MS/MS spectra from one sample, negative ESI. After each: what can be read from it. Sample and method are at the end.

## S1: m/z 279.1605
strong (>30%): 217.1598 [C15H21O- (CH2O3 lost)] 261.1500 [C16H21O3- (H2O lost)] 279.1605 [C16H23O4- (precursor)]
medium (5-30%): 59.0139 [C2H3O2-] 97.0298 [C5H5O2- (C11H18O2 lost)] 109.0662 [C7H9O- (C9H14O3 lost)] 111.0819 [C7H11O- (C9H12O3 lost)] 121.0661 [C8H9O- (C8H14O3 lost)] 123.0455 [C7H7O2- (C9H16O2 lost)] 123.0816 [C8H11O- (C8H12O3 lost)] 149.0977 [C10H13O- (C6H10O3 lost)] 163.1131 [C11H15O- (C5H8O3 lost)] 171.1029 [C9H15O3- (C7H8O lost)] 189.1289 [C13H17O- (C3H6O3 lost)] 199.1498 [C15H19- (CH4O4 lost)] 262.1531
weak (<5%): 127.1131 [C8H15O- (C8H8O3 lost)] 165.0921 [C10H13O2- (C6H10O2 lost)]
Result: Ion C16H23O4-, likely [M-H]- of C16H24O4; structure open. Collision energy 27.5.
Chance of each structure for C16H24O4 [M-H]-: CC(=O)C=CC1CCC(=O)C1CCCCCCC(=O)O: 7%; 6-[2-oxo-5-(3-oxopent-1-enyl)cyclopentyl]hexanoic acid, CCC(=O)C=CC1CCC(=O)C1CCCCCC(=O)O: 7%; CC1C(=O)C=CC1C=CC(O)CCCCCCC(=O)O: 4%; other: 82%

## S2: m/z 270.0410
strong (>30%): 118.0300 [C7H4NO- (C7H4O4 lost)] 270.0408 [C14H8NO5- (precursor)]
medium (5-30%): 107.0140 198.0561 [C12H8NO2- (C2O3 lost)] 226.0510 [C13H8NO3- (CO2 lost)]
weak (<5%): 119.0333 170.0614
Result: Ion C14H8NO5-, likely [M-H]- of C14H9NO5; structure open. Collision energy 27.5.
Chance of each structure for C14H9NO5 [M-H]-: 2-(2,3-dihydroxyphenyl)-1,3-benzoxazole-4-carboxylic acid, O=C(O)c1cccc2oc(-c3cccc(O)c3O)nc12: 32%; O=C(O)c1c(O)ccc2oc(-c3ccccc3O)nc12: 14%; O=C(O)c1ccc(O)c2oc(-c3ccccc3O)nc12 (in silico): 3%; O=C(O)c1cccc2oc(-c3cc(O)ccc3O)nc12 (in silico): 3%; other: 48%

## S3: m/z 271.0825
strong (>30%): 109.0296 [C6H5O2- (C6H10O5 lost)]
Result: Ion C12H15O7-, likely [M-H]- of C12H16O7; structure open. Collision energy 27.5.
Chance of each structure for C12H16O7 [M-H]-: Pyrocatechol monoglucoside, OCC1OC(Oc2ccccc2O)C(O)C(O)C1O: 41%; 6-(hydroxymethyl)-5-(2-hydroxyphenoxy)oxane-2,3,4-triol, OCC1OC(O)C(O)C(O)C1Oc1ccccc1O: 9%; 2-(hydroxymethyl)-6-(3-hydroxyphenoxy)oxane-3,4,5-triol, OCC1OC(Oc2cccc(O)c2)C(O)C(O)C1O: 3%; 6-(hydroxymethyl)-3-(4-hydroxyphenoxy)oxane-2,4,5-triol, OCC1OC(O)C(Oc2ccc(O)cc2)C(O)C1O: 3%; other: 44%

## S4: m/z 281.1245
strong (>30%): 59.0138 [C2H3O2-] 71.0138 [C3H3O2-] 85.0295 [C4H5O2- (C7H16O6 lost)] 89.0246 [C3H5O3- (C8H16O5 lost)] 101.0245 [C4H5O3- (C7H16O5 lost)] 113.0246 [C5H5O3- (C6H16O5 lost)] 150.0423 161.0457 [C6H9O5- (C5H12O3 lost)] 281.1245 [C11H21O8- (precursor)]
medium (5-30%): 55.0189 [C3H3O-] 73.0295 [C3H5O2-] 83.0138 [C4H3O2- (C7H18O6 lost)] 95.0138 [C5H3O2- (C6H18O6 lost)] 99.0086 [C4H3O3- (C7H18O5 lost)] 108.0204 119.0352 [C4H7O4- (C7H14O4 lost)] 119.0716 [C5H11O3- (C6H10O5 lost)] 133.0157
Result: Composition C11H21O8-; not identified further. Collision energy 27.5.

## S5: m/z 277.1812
strong (>30%): 277.1811 [C17H25O3- (precursor)]
medium (5-30%): 151.1130 [C10H15O- (C7H10O2 lost)] 233.1912 [C16H25O- (CO2 lost)] 259.1712 [C17H23O2- (H2O lost)]
weak (<5%): 59.0138 [C2H3O2-] 61.9882 116.9366 121.0297 [C7H5O2- (C10H20O lost)] 134.0741 134.8948 136.0893 149.0976 [C10H13O- (C7H12O2 lost)] 152.9178 194.9281 194.9556 212.9381 233.1555 [C15H21O2- (C2H4O lost)] 241.7938
Result: Ion C17H25O3-, likely [M-H]- of C17H26O3; structure open. Likely class: Fatty Acyls. Collision energy 27.5.
Chance of each structure for C17H26O3 [M-H]-: CC1=CCCC2C(CCCCCCC(=O)O)C(=O)CC12: 11%; CCC=CCC1C(=O)C=CC1CCCCCCC(=O)O (in silico): 6%; CC1(C)C2CC(CC=CCCCC(=O)O)C(C=O)C1C2: 4%; other: 79%

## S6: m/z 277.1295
strong (>30%): 59.0138 [C2H3O2-] 145.0872 [C7H13O3- (C5H8O4 lost)] 277.1295 [C12H21O7- (precursor)]
medium (5-30%): 71.0139 [C3H3O2-] 89.0245 [C3H5O3- (C9H16O4 lost)] 99.0817 [C6H11O- (C6H10O6 lost)] 127.0767 [C7H11O2- (C5H10O5 lost)]
weak (<5%): 85.0297 101.0245 113.0246 235.1183
Result: Ion C12H21O7-, likely [M-H]- of C12H22O7; structure open. Collision energy 27.5.

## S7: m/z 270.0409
strong (>30%): 226.0511 [C13H8NO3- (CO2 lost)] 270.0410 [C14H8NO5- (precursor)]
medium (5-30%): 118.0300 [C7H4NO- (C7H4O4 lost)] 122.0249 [C6H4NO2- (C8H4O3 lost)] 150.0198 [C7H4NO3- (C7H4O2 lost)] 170.0613 [C11H8NO- (C3O4 lost)] 198.0562 [C12H8NO2- (C2O3 lost)] 225.0434
weak (<5%): 94.0300 123.0090 197.0482 209.0482 227.0547
Result: Ion C14H8NO5-, likely [M-H]- of C14H9NO5; structure open. Collision energy 27.5.
Chance of each structure for C14H9NO5 [M-H]-: 2-(2,3-dihydroxyphenyl)-1,3-benzoxazole-4-carboxylic acid, O=C(O)c1cccc2oc(-c3cccc(O)c3O)nc12: 8%; O=C1C=CC=CC1=C1Nc2c(ccc(O)c2O)C(=O)O1 (in silico): 4%; other: 88%

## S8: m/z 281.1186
strong (>30%): 164.0481 [C9H8O3-•] 281.1185 [C18H17O3- (precursor)]
medium (5-30%): 133.0661 [C9H9O- (C9H8O2 lost)] 163.0403 [C9H7O3- (C9H10 lost)]
weak (<5%): 91.0556 119.0504 [C8H7O- (C10H10O2 lost)] 135.0454 [C8H7O2- (C10H10O lost)] 137.0244 147.0453 165.0552 [C9H9O3- (C9H8 lost)]
Result: Composition C18H17O3-; not identified further. Likely class: Benzene and substituted derivatives. Collision energy 27.5.

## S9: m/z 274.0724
strong (>30%): 112.0406 [C5H6NO2- (C9H6O3 lost)] 137.0246 [C7H5O3- (C7H7NO2 lost)] 186.0925 [C12H12NO- (C2O4 lost)] 274.0722 [C14H12NO5- (precursor)]
medium (5-30%): 109.0296 [C6H5O2- (C8H7NO3 lost)] 117.0348 [C8H5O- (C6H7NO4 lost)] 136.0168 185.0245 200.0477 202.0876 [C12H12NO2- (C2O3 lost)] 230.0824 [C13H12NO3- (CO2 lost)]
weak (<5%): 74.0248 [C2H4NO2-] 126.9038 156.0580 158.0615 [C10H8NO- (C4H4O4 lost)] 161.0244 [C9H5O3- (C5H7NO2 lost)] 181.9097 246.0769 [C13H12NO4- (CO lost)]
Result: Ion C14H12NO5-, likely [M-H]- of C14H13NO5; structure open. Collision energy 27.5.

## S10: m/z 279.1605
strong (>30%): 59.0139 [C2H3O2-] 97.0296 [C5H5O2- (C11H18O2 lost)] 217.1599 [C15H21O- (CH2O3 lost)] 261.1499 [C16H21O3- (H2O lost)]
medium (5-30%): 57.0345 [C3H5O-] 81.0345 [C5H5O- (C11H18O3 lost)] 95.0503 [C6H7O- (C10H16O3 lost)] 97.0662 [C6H9O- (C10H14O3 lost)] 113.0610 [C6H9O2- (C10H14O2 lost)] 133.0659 [C9H9O- (C7H14O3 lost)] 135.0812 [C9H11O- (C7H12O3 lost)] 137.0972 [C9H13O- (C7H10O3 lost)] 149.0974 [C10H13O- (C6H10O3 lost)] 163.1131 [C11H15O- (C5H8O3 lost)] 181.1237 [C11H17O2- (C5H6O2 lost)] 235.1699 [C15H23O2- (CO2 lost)] 279.1602 [C16H23O4- (precursor)]
weak (<5%): 151.0763 [C9H11O2- (C7H12O2 lost)]
Result: Ion C16H23O4-, likely [M-H]- of C16H24O4; structure open. Collision energy 27.5.

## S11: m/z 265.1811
strong (>30%): 167.1080 [C10H15O2- (C6H10O lost)] 265.1811 [C16H25O3- (precursor)]
medium (5-30%): 59.0139 [C2H3O2-] 195.1030 [C11H15O3- (C5H10 lost)] 247.1705 [C16H23O2- (H2O lost)]
weak (<5%): 69.0346 [C4H5O- (C12H20O2 lost)] 83.0503 96.9602 111.0817 149.0974 [C10H13O- (C6H12O2 lost)] 149.1338 151.1131 [C10H15O- (C6H10O2 lost)] 155.0722 168.1128 177.0924 203.1807 [C15H23- (CH2O3 lost)] 228.1000 237.1854
Result: Composition C16H25O3-; not identified further. Likely class: Fatty Acyls. Collision energy 27.5.

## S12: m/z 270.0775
strong (>30%): 210.0562 [C13H8NO2- (C2H4O2 lost)] 226.0511 [C13H8NO3- (C2H4O lost)] 238.0511 [C14H8NO3- (CH4O lost)] 270.0771 [C15H12NO4- (precursor)]
medium (5-30%): 118.0300 [C7H4NO- (C8H8O3 lost)] 122.0249 [C6H4NO2- (C9H8O2 lost)] 134.0250 [C7H4NO2- (C8H8O2 lost)] 150.0199 [C7H4NO3- (C8H8O lost)] 170.0615 [C11H8NO- (C4H4O3 lost)] 198.0563 [C12H8NO2- (C3H4O2 lost)] 209.0483 [C13H7NO2-•] 211.0638 [C13H9NO2-•] 225.0433 239.0543
weak (<5%): 91.0191 106.0300 [C6H4NO- (C9H8O3 lost)] 166.0662 [C12H8N- (C3H4O4 lost)] 182.0615 [C12H8NO- (C3H4O3 lost)]
Result: Composition C15H12NO4-; not identified further. Collision energy 27.5.

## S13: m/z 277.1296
strong (>30%): 59.0139 [C2H3O2-] 145.0872 [C7H13O3- (C5H8O4 lost)] 277.1298 [C12H21O7- (precursor)]
medium (5-30%): 71.0139 [C3H3O2-] 89.0245 [C3H5O3- (C9H16O4 lost)] 99.0817 [C6H11O- (C6H10O6 lost)] 127.0768 [C7H11O2- (C5H10O5 lost)]
weak (<5%): 74.9911 85.0295 90.9859 101.0245 113.0248 127.0590
Result: Ion C12H21O7-, likely [M-H]- of C12H22O7; structure open. Collision energy 27.5.

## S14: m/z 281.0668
strong (>30%): 119.0504 [C8H7O- (C5H6O6 lost)] 135.0302 [C4H7O5- (C9H6O2 lost)] 163.0403 [C9H7O3- (C4H6O4 lost)]
medium (5-30%): 59.0138 [C2H3O2-] 75.0088 [C2H3O3-]
weak (<5%): 72.9931 89.0247 [C3H5O3- (C10H8O4 lost)] 96.9602 120.0537 164.0436
Result: Ion C13H13O7-, likely [M-H]- of C13H14O7; structure open. Likely class: Cinnamic acids and derivatives. Collision energy 27.5.
Chance of each structure for C13H14O7 [M-H]-: O=C(C=Cc1ccc(O)cc1)OC(C(=O)O)C(O)CO (in silico): 6%; O=C(C=Cc1ccc(O)cc1)OC(CO)C(O)C(=O)O (in silico): 5%; O=C(C=Cc1ccc(O)cc1)OCC(O)C(O)C(=O)O (in silico): 4%; other: 85%

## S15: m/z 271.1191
strong (>30%): 227.1292 [C12H19O4- (CO2 lost)] 271.1193 [C13H19O6- (precursor)]
medium (5-30%): 71.0503 [C4H7O-] 125.0975 [C8H13O- (C5H6O5 lost)] 141.0924 [C8H13O2- (C5H6O4 lost)] 165.1288 [C11H17O- (C2H2O5 lost)] 209.1187 [C12H17O3- (CH2O3 lost)]
weak (<5%): 57.0340 59.0133 73.0297 97.0661 [C6H9O- (C7H10O5 lost)] 123.0813 153.0926 171.1024 181.1234 183.1392 191.1082 228.1318
Result: Ion C13H19O6-, likely [M-H]- of C13H20O6; structure open. Collision energy 27.5.

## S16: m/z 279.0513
strong (>30%): 59.0138 [C2H3O2-] 103.0038 [C3H3O4- (C10H8O3 lost)] 147.0453 [C9H7O2- (C4H4O5 lost)]
medium (5-30%): 87.0089 [C3H3O3- (C10H8O4 lost)] 103.0554 [C8H7- (C5H4O7 lost)] 130.9989 [C4H3O5- (C9H8O2 lost)]
weak (<5%): 71.0137
Result: Ion C13H11O7-, likely [M-H]- of C13H12O7; structure open. Likely class: Cinnamic acids and derivatives. Collision energy 27.5.
Chance of each structure for C13H12O7 [M-H]-: O=C(C=Cc1ccccc1)OC(=O)C(O)C(O)C(=O)O: 18%; 2-hydroxy-3-(3-phenylprop-2-enoyloxy)butanedioic acid, O=C(C=Cc1ccccc1)OC(C(=O)O)C(O)C(=O)O (in silico): 3%; other: 79%

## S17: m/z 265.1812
strong (>30%): 207.1392 [C13H19O2- (C3H6O lost)] 247.1703 [C16H23O2- (H2O lost)] 265.1811 [C16H25O3- (precursor)]
medium (5-30%): 59.0138 [C2H3O2-] 71.0503 [C4H7O- (C12H18O2 lost)] 96.9603 203.1811 [C15H23- (CH2O3 lost)]
weak (<5%): 69.0048 70.9788 149.1339 [C11H17- (C5H8O3 lost)] 160.1767 163.1501 [C12H19- (C4H6O3 lost)] 193.1231 [C12H17O2- (C4H8O lost)] 195.1388 259.3129
Result: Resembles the [M-H]- spectrum of FA 20:4;O (m/z 319.2279); the precursor differs by -C4H6. (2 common, 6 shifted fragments) Likely C16H26O3, observed as [M-H]-. The formula is firmer than the structure. Collision energy 27.5.

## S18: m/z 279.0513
strong (>30%): 59.0138 [C2H3O2-] 103.0038 [C3H3O4- (C10H8O3 lost)] 147.0454 [C9H7O2- (C4H4O5 lost)]
medium (5-30%): 87.0089 [C3H3O3- (C10H8O4 lost)] 130.9987 [C4H3O5- (C9H8O2 lost)] 139.0767
weak (<5%): 112.9882 168.0794
Result: Ion C13H11O7-, likely [M-H]- of C13H12O7; structure open. Likely class: Cinnamic acids and derivatives. Collision energy 27.5.
Chance of each structure for C13H12O7 [M-H]-: O=C(C=Cc1ccccc1)OC(=O)C(O)C(O)C(=O)O: 18%; 2-hydroxy-3-(3-phenylprop-2-enoyloxy)butanedioic acid, O=C(C=Cc1ccccc1)OC(C(=O)O)C(O)C(=O)O (in silico): 3%; other: 79%

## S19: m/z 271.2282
strong (>30%): 271.2281 [C16H31O3- (precursor)]
weak (<5%): 225.2228 [C15H29O- (CH2O2 lost)] 253.2178 [C16H29O2- (H2O lost)] 269.2120
Result: Composition C16H31O3-; not identified further. Likely class: Fatty Acyls. Collision energy 27.5.

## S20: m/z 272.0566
strong (>30%): 228.0667 [C13H10NO3- (CO2 lost)] 272.0564 [C14H10NO5- (precursor)]
medium (5-30%): 123.0328 [C6H5NO2-•] 150.0197 [C7H4NO3- (C7H6O2 lost)] 200.0718 [C12H10NO2- (C2O3 lost)] 226.0510 [C13H8NO3- (CH2O2 lost)]
weak (<5%): 120.0456 122.0246 210.0554 229.0699
Result: Composition C14H10NO5-; not identified further. Likely class: Benzene and substituted derivatives. Collision energy 27.5.

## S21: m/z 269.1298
strong (>30%): 269.1296 [C16H17N2O2- (precursor)]
weak (<5%): 59.0138 [C2H3O2-] 65.0031 [C4HO-] 94.0298 [C5H4NO- (C11H13NO lost)] 120.0458 [C7H6NO- (C9H11NO lost)] 136.0769 [C8H10NO- (C8H7NO lost)] 186.9561 211.0871 [C13H11N2O- (C3H6O lost)] 225.0697 225.1028 [C14H13N2O- (C2H4O lost)] 226.1239 [C15H16NO- (HNCO lost)] 239.0830 [C14H11N2O2- (C2H6 lost)] 240.0900 [C14H12N2O2-•] 241.0515 241.1351 [C15H17N2O- (CO lost)] 251.1187 [C16H15N2O- (H2O lost)] 253.0980 [C15H13N2O2- (CH4 lost)] 254.1059 [C15H14N2O2-•]
Result: Ion C16H17N2O2-, likely [M-H]- of C16H18N2O2; structure open. Collision energy 27.5.

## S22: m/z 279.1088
strong (>30%): 59.0139 [C2H3O2-] 71.0139 [C3H3O2-] 89.0245 [C3H5O3- (C8H14O5 lost)]
medium (5-30%): 85.0296 [C4H5O2- (C7H14O6 lost)] 101.0246 [C4H5O3- (C7H14O5 lost)] 113.0246 [C5H5O3- (C6H14O5 lost)] 119.0352 [C4H7O4- (C7H12O4 lost)] 279.1087 [C11H19O8- (precursor)]
weak (<5%): 95.0138 117.0562 131.0354 143.0354 149.0456 161.0462 179.0568
Result: Ion C11H19O8-, likely [M-H]- of C11H20O8; structure open. Collision energy 27.5.

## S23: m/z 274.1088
strong (>30%): 176.0355 [C9H6NO3- (C6H10O lost)] 177.0433 [C9H7NO3-•]
weak (<5%): 148.0409 [C8H6NO2- (C7H10O2 lost)] 149.0119 150.0195 178.0467 274.1095 [C15H16NO4- (precursor)]
Result: Best ion formula, uncertain: C15H16NO4-. Collision energy 27.5.
Chance of each structure for C15H17NO4 [M-H]-: Zinnimide, COc1c(C)c(OCC=C(C)C)cc2c1C(=O)NC2=O: 20%; other: 80%

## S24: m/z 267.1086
strong (>30%): 59.0138 [C2H3O2-] 71.0138 [C3H3O2- (C7H16O6 lost)] 85.0296 [C4H5O2- (C6H14O6 lost)] 89.0245 [C3H5O3- (C7H14O5 lost)] 101.0245 [C4H5O3- (C6H14O5 lost)] 161.0458 [C6H9O5- (C4H10O3 lost)] 267.1089 [C10H19O8- (precursor)]
medium (5-30%): 55.0187 [C3H3O-] 57.0346 [C3H5O-] 73.0296 [C3H5O2- (C7H14O6 lost)] 83.0139 [C4H3O2- (C6H16O6 lost)] 95.0140 [C5H3O2- (C5H16O6 lost)] 99.0088 [C4H3O3- (C6H16O5 lost)] 105.0559 [C4H9O3- (C6H10O5 lost)] 113.0246 [C5H5O3- (C5H14O5 lost)] 119.0351 [C4H7O4- (C6H12O4 lost)] 159.0301
weak (<5%): 87.0088
Result: Composition C10H19O8-; not identified further. Collision energy 27.5.

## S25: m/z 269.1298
strong (>30%): 269.1296 [C16H17N2O2- (precursor)]
medium (5-30%): 225.1035 [C14H13N2O- (C2H4O lost)] 254.1062 [C15H14N2O2-•]
weak (<5%): 94.0299 [C5H4NO- (C11H13NO lost)] 120.0457 [C7H6NO- (C9H11NO lost)] 134.0615 [C8H8NO- (C8H9NO lost)] 136.0766 [C8H10NO- (C8H7NO lost)] 152.0125 154.0634 211.0878 [C13H11N2O- (C3H6O lost)] 225.0673 [C13H9N2O2- (C3H8 lost)] 226.1107 [C14H14N2O-•] 226.1268 236.0960 239.0827 [C14H11N2O2- (C2H6 lost)] 240.0900 241.1348 [C15H17N2O- (CO lost)] 253.0984 [C15H13N2O2- (CH4 lost)]
Result: Ion C16H17N2O2-, likely [M-H]- of C16H18N2O2; structure open. Collision energy 27.5.

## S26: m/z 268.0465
strong (>30%): 149.0120 196.0618 [C9H10NO4- (C2O3 lost)]
medium (5-30%): 121.0173 138.0563 [C7H8NO2- (C4H2O5 lost)] 164.0353 [C8H6NO3- (C3H4O4 lost)] 181.0383 [C8H7NO4-•]
weak (<5%): 122.0255 [C6H4NO2- (C5H6O5 lost)]
Result: Best ion formula, uncertain: C11H10NO7-. Collision energy 27.5.

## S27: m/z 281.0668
strong (>30%): 119.0504 [C8H7O- (C5H6O6 lost)] 163.0403 [C9H7O3- (C4H6O4 lost)]
medium (5-30%): 75.0088 [C2H3O3-] 87.0089 [C3H3O3- (C10H10O4 lost)] 117.0196 [C4H5O4- (C9H8O3 lost)] 135.0302 [C4H7O5- (C9H6O2 lost)]
weak (<5%): 59.0139 [C2H3O2-] 71.0139 73.0293 [C3H5O2-] 89.0245 96.9603 120.0535 133.0296 164.0435 191.0353 281.0676 [C13H13O7- (precursor)]
Result: Ion C13H13O7-, likely [M-H]- of C13H14O7; structure open. Likely class: Cinnamic acids and derivatives. Collision energy 27.5.
Chance of each structure for C13H14O7 [M-H]-: O=C(C=Cc1ccc(O)cc1)OC(C(=O)O)C(O)CO (in silico): 6%; O=C(C=Cc1ccc(O)cc1)OC(CO)C(O)C(=O)O (in silico): 5%; O=C(C=Cc1ccc(O)cc1)OCC(O)C(O)C(=O)O (in silico): 4%; other: 85%

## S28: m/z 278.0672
strong (>30%): 132.0304 [C4H6NO4- (C9H6O2 lost)]
medium (5-30%): 71.0139 [C3H3O2-] 88.0405 [C3H6NO2- (C10H6O4 lost)] 115.0039 [C4H3O4- (C9H9NO2 lost)] 119.0503 [C8H7O- (C5H5NO5 lost)] 278.0670 [C13H12NO6- (precursor)]
weak (<5%): 59.0139 114.0198 [C4H4NO3- (C9H8O3 lost)] 145.0294 163.0403 234.0777
Result: Ion C13H12NO6-, likely [M-H]- of C13H13NO6; structure open. Likely class: Carboxylic acids and derivatives. Collision energy 27.5.
Chance of each structure for C13H13NO6 [M-H]-: N-Coumaroyl-aspartic acid, O=C(O)CC(NC(=O)C=Cc1ccc(O)cc1)C(=O)O: 48%; other: 52%

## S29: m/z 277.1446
strong (>30%): 71.0502 [C4H7O-] 109.0660 [C7H9O- (C9H12O3 lost)] 165.0922 [C10H13O2- (C6H8O2 lost)] 177.1288 [C12H17O- (C4H4O3 lost)] 259.1339 [C16H19O3- (H2O lost)] 277.1449 [C16H21O4- (precursor)]
medium (5-30%): 59.0138 [C2H3O2-] 69.9501 111.0453 [C6H7O2- (C10H14O2 lost)] 147.0820 [C10H11O- (C6H10O3 lost)] 152.9182 161.0973 [C11H13O- (C5H8O3 lost)] 194.9279 215.1438 [C15H19O- (CH2O3 lost)] 233.1550 [C15H21O2- (CO2 lost)]
weak (<5%): 69.9538 107.0503 [C7H7O- (C9H14O3 lost)] 121.0298 [C7H5O2- (C9H16O2 lost)]
Result: Ion C16H21O4-, likely [M-H]- of C16H22O4; structure open. Collision energy 27.5.
Chance of each structure for C16H22O4 [M-H]-: 6-[2-oxo-5-(3-oxopent-1-enyl)cyclopentyl]hex-4-enoic acid, CCC(=O)C=CC1CCC(=O)C1CC=CCCC(=O)O: 27%; other: 73%

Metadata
Species named by the depositors: Aconitum carmichaelii
Acquired on: Q Exactive
Data set: Reference metabolome of Aconitum carmichaelii, several tissues, redundant spectra removed
